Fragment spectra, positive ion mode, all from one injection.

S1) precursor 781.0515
- Large: 81.0340 [C5H5O+]; 109.0287 [C6H5O2+]; 319.0079; 337.0186 [C14H9O10+]
- Small: 69.0342 [C4H5O+]; 92.0988; 120.0548; 127.0390; 219.0289 [C11H7O5+]; 235.0236 [C11H7O6+]; 245.0079; 247.0230 [C12H7O6+]; 263.0184 [C12H7O7+]; 273.0051; 275.0188 [C13H7O7+]; 291.0137 [C13H7O8+]; 300.9970; 307.2307; 353.4091; 442.2507; 445.0402 [C20H13O12+]; 781.0474 [C34H21O22+ precursor]
Result: Ion formula C34H21O22+; adduct and structure open. Confidence 0.97. Retention time: 5.1 min.

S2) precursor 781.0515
- Large: 81.0340 [C5H5O+]; 109.0286 [C6H5O2+]; 319.0082; 337.0185 [C14H9O10+]
- Small: 69.0342 [C4H5O+]; 99.0442; 127.0392; 219.0285 [C11H7O5+]; 235.0234 [C11H7O6+]; 245.0070; 247.0224 [C12H7O6+]; 263.0182 [C12H7O7+]; 273.0027; 275.0189 [C13H7O7+]; 285.8008; 291.0135 [C13H7O8+]; 300.9975; 417.0455; 445.0385 [C20H13O12+]; 502.5025; 747.4906; 781.0508 [C34H21O22+ precursor]
Result: Ion formula C34H21O22+; adduct and structure open. Confidence 0.97. Retention time: 5.1 min.

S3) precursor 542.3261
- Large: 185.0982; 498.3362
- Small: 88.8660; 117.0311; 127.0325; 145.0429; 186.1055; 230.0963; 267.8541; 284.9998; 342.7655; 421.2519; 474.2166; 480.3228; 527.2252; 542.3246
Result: Unassigned. Retention time: 4.9 min.

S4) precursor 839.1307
- Large: 277.0341 [C13H9O7+]; 303.0132; 393.0815 [C18H17O10+]
- Small: 69.0342 [C4H5O+]; 81.0340 [C5H5O+]; 109.0286 [C6H5O2+]; 127.0386; 219.0295 [C11H7O5+]; 235.0238 [C11H7O6+]; 245.0078; 247.0246; 259.0211; 263.0176 [C12H7O7+]; 273.0013; 275.0185 [C13H7O7+]; 276.0257; 291.0131 [C13H7O8+]; 319.0070; 331.0074; 375.0727; 519.1116 [C24H23O13+]
Result: Ion formula C38H31O22+; adduct and structure open. Confidence 0.98. Retention time: 5.0 min.

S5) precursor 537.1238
- Large: 81.0340 [C5H5O+]; 109.0287 [C6H5O2+]; 127.0390; 183.1015 [C10H15O3+]; 235.0234 [C11H7O6+]; 245.0077; 263.0189 [C12H7O7+]; 291.0132 [C13H7O8+]; 319.0080; 337.0187 [C14H9O10+]; 463.0485 [C20H15O13+]; 537.1233 [C24H25O14+ precursor]
- Small: 69.0341 [C4H5O+]; 85.0288 [C4H5O2+]; 97.0288 [C5H5O2+]; 99.0444 [C5H7O2+]; 219.0282 [C11H7O5+]; 273.0031; 275.0183 [C13H7O7+]; 393.0817 [C18H17O10+]; 445.0396; 481.0620 [C20H17O14+]
Result: Tentative composition C24H25O14+. Confidence 0.87. Retention time: 5.0 min.

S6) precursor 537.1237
- Large: 81.0340 [C5H5O+]; 109.0287 [C6H5O2+]; 235.0235 [C11H7O6+]; 291.0130 [C13H7O8+]; 319.0082; 537.1237 [C24H25O14+ precursor]
- Small: 69.0342 [C4H5O+]; 85.0288 [C4H5O2+]; 97.0288 [C5H5O2+]; 99.0443 [C5H7O2+]; 127.0390; 219.0284 [C11H7O5+]; 245.0078; 263.0186 [C12H7O7+]; 273.0033; 275.0184 [C13H7O7+]; 300.9970; 337.0178 [C14H9O10+]; 375.0707 [C18H15O9+]; 393.0809 [C18H17O10+]; 445.0380; 463.0423
Result: Tentative composition C24H25O14+. Confidence 0.81. Retention time: 5.0 min.

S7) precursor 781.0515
- Large: 81.0340 [C5H5O+]; 109.0287 [C6H5O2+]; 235.0238 [C11H7O6+]; 319.0082; 337.0186 [C14H9O10+]
- Small: 69.0342 [C4H5O+]; 127.0391; 191.0334; 217.0132; 219.0283 [C11H7O5+]; 245.0073; 247.0245 [C12H7O6+]; 249.0387; 263.0186 [C12H7O7+]; 273.0031; 275.0186 [C13H7O7+]; 291.0122 [C13H7O8+]; 300.9977; 401.0474; 445.0402 [C20H13O12+]; 738.6350; 781.0569 [C34H21O22+ precursor]
Result: Ion formula C34H21O22+; adduct and structure open. Confidence 0.97. Retention time: 5.1 min.

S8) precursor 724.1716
- Large: 109.0285 [C6H5O2+]; 537.1238 [C24H25O14+]
- Small: 51.9423; 53.9154; 69.0341; 81.0340 [C5H5O+]; 99.0443; 108.8716; 127.0389; 235.0240 [C11H7O6+]; 263.0186 [C12H7O7+]; 291.0154; 296.8889; 311.0021; 317.0669; 319.0092; 375.0704; 393.0835; 445.0427; 463.0443 [C12H17NO18+•]; 488.8166; 554.5368
Result: Ion C31H34NO19+, likely [M+NH4]+ of C31H30O19; structure open. Class: Tannins. Confidence 0.97. Retention time: 5.0 min.

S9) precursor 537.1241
- Large: 81.0341 [C5H5O+]; 85.0289 [C4H5O2+]; 109.0287 [C6H5O2+]; 235.0236 [C11H7O6+]; 337.0187 [C14H9O10+]; 393.0817 [C18H17O10+]; 463.0481; 537.1235 [C24H25O14+ precursor]
- Small: 57.0706; 69.0342 [C4H5O+]; 99.0442 [C5H7O2+]; 127.0391; 219.0279 [C11H7O5+]; 245.0081; 263.0188 [C12H7O7+]; 273.0032; 275.0184 [C13H7O7+]; 291.0129 [C13H7O8+]; 319.0084; 403.0306; 445.0394; 477.1024 [C22H21O12+]
Result: Tentative composition C24H25O14+. Confidence 0.87. Retention time: 4.9 min.

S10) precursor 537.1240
- Large: 81.0340 [C5H5O+]; 85.0288 [C4H5O2+]; 109.0287 [C6H5O2+]; 127.0390; 219.0280 [C11H7O5+]; 235.0234 [C11H7O6+]; 263.0188 [C12H7O7+]; 291.0127 [C13H7O8+]; 319.0084; 337.0186 [C14H9O10+]; 393.0817 [C18H17O10+]; 463.0489 [C20H15O13+]; 537.1235 [C24H25O14+ precursor]
- Small: 69.0341 [C4H5O+]; 99.0443 [C5H7O2+]; 183.1016 [C10H15O3+]; 245.0089; 247.0240 [C12H7O6+]; 273.0030; 275.0170; 445.0396; 519.1117 [C24H23O13+]
Result: Tentative composition C24H25O14+. Confidence 0.81. Retention time: 5.0 min.

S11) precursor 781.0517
- Large: 81.0340 [C5H5O+]; 109.0286 [C6H5O2+]; 319.0083; 337.0187 [C14H9O10+]
- Small: 69.0342; 99.0443; 127.0394; 217.0124; 219.0290 [C11H7O5+]; 235.0225 [C11H7O6+]; 245.0077; 247.0236 [C12H7O6+]; 263.0186 [C12H7O7+]; 273.0021; 275.0185 [C13H7O7+]; 291.0135 [C13H7O8+]; 300.9968; 445.0388 [C20H13O12+]; 619.2432; 781.0515 [C34H21O22+ precursor]
Result: Ion formula C34H21O22+; adduct and structure open. Confidence 0.97. Retention time: 4.9 min.

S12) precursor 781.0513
- Large: 81.0340 [C5H5O+]; 109.0287 [C6H5O2+]; 319.0080; 337.0184 [C14H9O10+]
- Small: 69.0343 [C4H5O+]; 82.9250; 99.0447; 127.0390; 219.0289 [C11H7O5+]; 235.0232 [C11H7O6+]; 245.0086; 247.0239 [C12H7O6+]; 263.0187 [C12H7O7+]; 273.0029; 291.0141 [C13H7O8+]; 300.9980; 334.8843; 445.0390 [C20H13O12+]; 463.0488; 670.4175; 752.5822; 781.0487 [C34H21O22+ precursor]
Result: Ion formula C34H21O22+; adduct and structure open. Class: Tannins. Confidence 0.97. Retention time: 4.8 min.

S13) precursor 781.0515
- Large: 81.0341 [C5H5O+]; 109.0287 [C6H5O2+]; 319.0081; 337.0186 [C14H9O10+]
- Small: 69.0342 [C4H5O+]; 127.0390; 219.0285 [C11H7O5+]; 235.0230 [C11H7O6+]; 245.0080; 247.0235 [C12H7O6+]; 263.0190 [C12H7O7+]; 273.0033; 275.0188 [C13H7O7+]; 291.0131 [C13H7O8+]; 300.9961; 323.2900; 337.0581; 445.0399 [C20H13O12+]; 457.0259; 473.2770; 747.5457; 781.0526 [C34H21O22+ precursor]
Result: Ion formula C34H21O22+; adduct and structure open. Confidence 0.97. Retention time: 4.8 min.

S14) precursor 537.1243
- Large: 81.0340 [C5H5O+]; 85.0289 [C4H5O2+]; 109.0286 [C6H5O2+]; 235.0234 [C11H7O6+]; 263.0185 [C12H7O7+]; 319.0081; 537.1234 [C24H25O14+ precursor]
- Small: 69.0341 [C4H5O+]; 99.0444 [C5H7O2+]; 127.0390; 219.0285 [C11H7O5+]; 245.0081; 247.0238 [C12H7O6+]; 273.0026; 275.0186 [C13H7O7+]; 291.0132 [C13H7O8+]; 300.9987; 337.0183 [C14H9O10+]; 375.0704 [C18H15O9+]; 393.0811 [C18H17O10+]; 445.0393; 463.0448
Result: Tentative composition C24H25O14+. Confidence 0.81. Retention time: 4.9 min.

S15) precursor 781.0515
- Large: 81.0341 [C5H5O+]; 109.0286 [C6H5O2+]; 319.0079; 337.0188 [C14H9O10+]
- Small: 69.0341 [C4H5O+]; 127.0391; 159.8874; 219.0287 [C11H7O5+]; 235.0233 [C11H7O6+]; 245.0073; 247.0240 [C12H7O6+]; 263.0186 [C12H7O7+]; 273.0036; 275.0165; 291.0127 [C13H7O8+]; 301.0006; 355.2959; 384.7533; 445.0396 [C20H13O12+]; 554.4890; 747.6170; 781.0460 [C34H21O22+ precursor]
Result: Ion formula C34H21O22+; adduct and structure open. Confidence 0.97. Retention time: 4.9 min.

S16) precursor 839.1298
- Large: 277.0340 [C13H9O7+]; 303.0132; 393.0811 [C18H17O10+]
- Small: 69.0341 [C4H5O+]; 81.0340 [C5H5O+]; 109.0286 [C6H5O2+]; 127.0391; 219.0288; 235.0233 [C11H7O6+]; 245.0083; 247.0237; 259.0229; 263.0180 [C12H7O7+]; 273.0028; 275.0184 [C13H7O7+]; 276.0250; 291.0128 [C13H7O8+]; 319.0081; 375.0708; 445.0388; 519.1127 [C24H23O13+]; 839.1257 [C38H31O22+ precursor]
Result: Ion formula C38H31O22+; adduct and structure open. Confidence 0.98. Retention time: 5.0 min.

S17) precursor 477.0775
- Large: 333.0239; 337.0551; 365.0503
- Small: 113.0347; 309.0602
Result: Unknown. Retention time: 4.9 min.

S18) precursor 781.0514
- Large: 81.0340 [C5H5O+]; 109.0286 [C6H5O2+]; 319.0081; 337.0186 [C14H9O10+]
- Small: 69.0343 [C4H5O+]; 99.0443; 127.0389; 191.0356; 217.0132; 219.0285 [C11H7O5+]; 235.0237 [C11H7O6+]; 245.0071; 247.0234 [C12H7O6+]; 249.0394; 263.0184 [C12H7O7+]; 273.0027; 275.0182 [C13H7O7+]; 291.0132 [C13H7O8+]; 300.9987; 445.0391 [C20H13O12+]; 781.0527 [C34H21O22+ precursor]
Result: Ion formula C34H21O22+; adduct and structure open. Confidence 0.97. Retention time: 4.8 min.

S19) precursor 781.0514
- Large: 81.0340 [C5H5O+]; 109.0286 [C6H5O2+]; 235.0234 [C11H7O6+]; 319.0081; 337.0185 [C14H9O10+]
- Small: 69.0341 [C4H5O+]; 99.0445; 127.0391; 191.0333; 193.0130; 217.0131; 219.0287 [C11H7O5+]; 245.0084; 247.0238 [C12H7O6+]; 263.0190 [C12H7O7+]; 273.0023; 275.0190 [C13H7O7+]; 291.0136 [C13H7O8+]; 300.9973; 417.0440; 445.0403 [C20H13O12+]; 781.0522 [C34H21O22+ precursor]
Result: Ion formula C34H21O22+; adduct and structure open. Confidence 0.97. Retention time: 4.8 min.

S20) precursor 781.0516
- Large: 81.0340 [C5H5O+]; 109.0287 [C6H5O2+]; 319.0080; 337.0186 [C14H9O10+]
- Small: 69.0341 [C4H5O+]; 99.0441; 127.0391; 219.0284 [C11H7O5+]; 235.0232 [C11H7O6+]; 245.0080; 247.0230 [C12H7O6+]; 263.0180 [C12H7O7+]; 273.0030; 275.0179 [C13H7O7+]; 291.0127 [C13H7O8+]; 300.9986; 445.0399 [C20H13O12+]; 619.2452; 747.5684; 781.0552 [C34H21O22+ precursor]
Result: Ion formula C34H21O22+; adduct and structure open. Class: Tannins. Confidence 0.97. Retention time: 4.9 min.

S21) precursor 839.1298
- Large: 277.0340 [C13H9O7+]; 303.0132; 393.0809 [C18H17O10+]
- Small: 69.0341 [C4H5O+]; 81.0340 [C5H5O+]; 97.0288; 109.0286 [C6H5O2+]; 127.0390; 219.0287; 235.0233 [C11H7O6+]; 245.0081; 247.0235; 259.0234; 263.0181 [C12H7O7+]; 273.0028; 275.0176 [C13H7O7+]; 276.0259; 291.0135 [C13H7O8+]; 319.0083; 375.0707; 519.1121 [C24H23O13+]; 839.1280 [C38H31O22+ precursor]
Result: Ion formula C38H31O22+; adduct and structure open. Confidence 0.98. Retention time: 5.0 min.

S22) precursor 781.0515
- Large: 81.0341 [C5H5O+]; 109.0287 [C6H5O2+]; 319.0081; 337.0186 [C14H9O10+]
- Small: 69.0342 [C4H5O+]; 99.0443; 127.0393; 219.0282 [C11H7O5+]; 235.0237 [C11H7O6+]; 245.0080; 247.0228 [C12H7O6+]; 263.0181 [C12H7O7+]; 273.0024; 275.0182; 291.0139 [C13H7O8+]; 300.9979; 445.0357; 564.4918; 747.0718; 781.0615
Result: Ion formula C34H21O22+; adduct and structure open. Confidence 0.97. Retention time: 4.9 min.

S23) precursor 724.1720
- Large: 109.0286 [C6H5O2+]; 537.1237 [C24H25O14+]
- Small: 69.0342; 81.0340 [C5H5O+]; 99.0445 [C5H7O2+]; 127.0390; 150.0146; 153.0183 [C7H5O4+]; 235.0232 [C11H7O6+]; 245.0079; 263.0178 [C12H7O7+]; 273.0027; 291.0128 [C13H7O8+]; 319.0074; 393.0813 [C18H17O10+]; 445.0394 [C20H13O12+]; 463.0457
Result: Ion C31H34NO19+, likely [M+NH4]+ of C31H30O19; structure open. Confidence 0.98. Retention time: 5.0 min.

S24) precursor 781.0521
- Large: 81.0340 [C5H5O+]; 109.0287 [C6H5O2+]; 319.0081; 337.0185 [C14H9O10+]
- Small: 59.0771; 69.0342 [C4H5O+]; 107.9163; 127.0388; 219.0286 [C11H7O5+]; 235.0235 [C11H7O6+]; 245.0081; 247.0235 [C12H7O6+]; 263.0184 [C12H7O7+]; 273.0019; 291.0152; 400.3340; 445.0417 [C20H13O12+]; 781.0559 [C34H21O22+ precursor]
Result: Ion formula C34H21O22+; adduct and structure open. Confidence 0.97. Retention time: 4.9 min.

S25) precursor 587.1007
- Large: 271.0419 [C9H12NaO8+]; 339.0478 [C16H12NaO7+]; 543.1108 [C24H24NaO13+]; 587.1005 [C25H24NaO15+ precursor]
- Small: 50.9372; 185.0413 [C6H10NaO5+]; 205.2599; 227.0526 [C8H12NaO6+]; 323.0159; 338.0390 [C16H11NaO7+•]; 501.0993 [C22H22NaO12+]
Result: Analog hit: Quercetin 3-O-malonylglucoside | O=C(O)CC(=O)OCC1OC(Oc2c(-c3ccc(O)c(O)c3)oc3cc(O)cc(O)c3c2=O)C(O)C(O)C1O | [M+Na]+ | delta +14.0157 | +CH2. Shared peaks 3, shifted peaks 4. Likely C25H24O15, observed as [M+Na]+. The scaffold is a hypothesis. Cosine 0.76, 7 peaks. Retention time: 4.9 min.

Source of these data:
Organism: Ricinus communis
Mass spectrometer: Orbitrap Fusion
Setting: botanical garden, adult live plants
Material: flower
Title: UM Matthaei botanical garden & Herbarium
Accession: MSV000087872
